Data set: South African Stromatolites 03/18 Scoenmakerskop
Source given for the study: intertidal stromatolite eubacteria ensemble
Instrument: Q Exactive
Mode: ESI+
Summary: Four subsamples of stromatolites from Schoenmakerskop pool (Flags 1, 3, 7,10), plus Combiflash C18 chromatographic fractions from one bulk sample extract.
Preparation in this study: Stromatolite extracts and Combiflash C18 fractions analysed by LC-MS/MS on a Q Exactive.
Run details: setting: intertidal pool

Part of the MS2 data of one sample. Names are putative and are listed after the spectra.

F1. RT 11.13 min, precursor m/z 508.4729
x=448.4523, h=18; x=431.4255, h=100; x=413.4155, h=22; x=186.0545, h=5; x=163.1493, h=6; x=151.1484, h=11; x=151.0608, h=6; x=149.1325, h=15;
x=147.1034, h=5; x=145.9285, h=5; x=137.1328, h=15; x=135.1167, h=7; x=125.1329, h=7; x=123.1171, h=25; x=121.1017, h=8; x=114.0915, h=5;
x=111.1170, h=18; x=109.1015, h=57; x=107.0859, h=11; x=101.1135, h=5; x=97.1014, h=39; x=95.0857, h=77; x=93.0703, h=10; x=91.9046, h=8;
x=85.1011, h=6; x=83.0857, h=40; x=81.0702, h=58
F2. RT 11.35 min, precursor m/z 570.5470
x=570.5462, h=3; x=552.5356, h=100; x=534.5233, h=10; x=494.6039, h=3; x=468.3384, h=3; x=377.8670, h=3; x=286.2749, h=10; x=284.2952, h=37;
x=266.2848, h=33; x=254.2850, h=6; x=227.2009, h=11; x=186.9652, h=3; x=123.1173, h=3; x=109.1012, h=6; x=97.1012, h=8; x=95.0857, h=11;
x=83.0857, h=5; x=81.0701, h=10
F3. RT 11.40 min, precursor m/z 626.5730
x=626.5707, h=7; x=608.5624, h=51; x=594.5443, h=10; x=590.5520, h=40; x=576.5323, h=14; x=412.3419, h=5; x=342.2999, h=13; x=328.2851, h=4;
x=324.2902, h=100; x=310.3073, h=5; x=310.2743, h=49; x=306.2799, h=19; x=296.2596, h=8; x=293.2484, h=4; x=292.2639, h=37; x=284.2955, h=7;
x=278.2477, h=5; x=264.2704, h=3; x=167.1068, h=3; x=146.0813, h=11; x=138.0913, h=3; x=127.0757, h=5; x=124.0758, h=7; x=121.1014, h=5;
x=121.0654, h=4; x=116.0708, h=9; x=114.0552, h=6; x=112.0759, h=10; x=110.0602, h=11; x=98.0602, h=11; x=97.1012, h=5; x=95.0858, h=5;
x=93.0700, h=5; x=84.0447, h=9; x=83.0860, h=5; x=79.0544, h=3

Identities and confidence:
F1 (508.4729): Composition C32H62NO3+; not identified further.
Peak assignments: m/z 448.4523 C30H58NO+ loss of C2H4O2 | m/z 431.4255 C30H55O+ loss of C2H7NO2 | m/z 413.4155 C30H53+ loss of C2H9NO3 | m/z 163.1493 C12H19+ | m/z 151.1484 C11H19+ | m/z 149.1325 C11H17+ | m/z 137.1328 C10H17+ | m/z 135.1167 C10H15+ | m/z 125.1329 C9H17+ | m/z 123.1171 C9H15+ | m/z 121.1017 C9H13+ | m/z 111.1170 C8H15+ | m/z 109.1015 C8H13+ | m/z 107.0859 C8H11+ | m/z 97.1014 C7H13+ | m/z 95.0857 C7H11+ | m/z 93.0703 C7H9+ | m/z 85.1011 C6H13+ | m/z 83.0857 C6H11+ | m/z 81.0702 C6H9+
F2 (570.5470): Lipid Cer 35:0;O3 (C35H71NO4, [M+H]+); chains and positions are not fixed.
Peak assignments: m/z 570.5462 C35H72NO4+ (precursor) | m/z 552.5356 C35H70NO3+ loss of H2O | m/z 286.2749 C17H36NO2+ | m/z 284.2952 C18H38NO+ | m/z 266.2848 C18H36N+ | m/z 254.2850 C17H36N+ | m/z 227.2009 C14H27O2+ | m/z 109.1012 C8H13+ | m/z 97.1012 C7H13+ | m/z 95.0857 C7H11+ | m/z 83.0857 C6H11+ | m/z 81.0701 C6H9+
F3 (626.5730): C38H76NO5+; most likely C38H75NO5 as [M+H]+. No structure assigned.
Peak assignments: m/z 626.5707 C38H76NO5+ (precursor) | m/z 608.5624 C38H74NO4+ loss of H2O | m/z 594.5443 C37H72NO4+ loss of CH4O | m/z 590.5520 C38H72NO3+ loss of 2 H2O | m/z 412.3419 C24H46NO4+ | m/z 342.2999 C20H40NO3+ | m/z 328.2851 C19H38NO3+ | m/z 324.2902 C20H38NO2+ | m/z 310.2743 C19H36NO2+ | m/z 306.2799 C20H36NO+ | m/z 296.2596 C18H34NO2+ | m/z 293.2484 C19H33O2+ | m/z 292.2639 C19H34NO+ | m/z 284.2955 C18H38NO+ | m/z 278.2477 C18H32NO+ | m/z 146.0813 C6H12NO3+ | m/z 127.0757 C7H11O2+ | m/z 124.0758 C7H10NO+ | m/z 121.1014 C9H13+ | m/z 116.0708 C5H10NO2+ | m/z 114.0552 C5H8NO2+ | m/z 112.0759 C6H10NO+ | m/z 110.0602 C6H8NO+ | m/z 98.0602 C5H8NO+ | m/z 97.1012 C7H13+ | m/z 95.0858 C7H11+ | m/z 93.0700 C7H9+ | m/z 84.0447 C4H6NO+ | m/z 83.0860 C6H11+
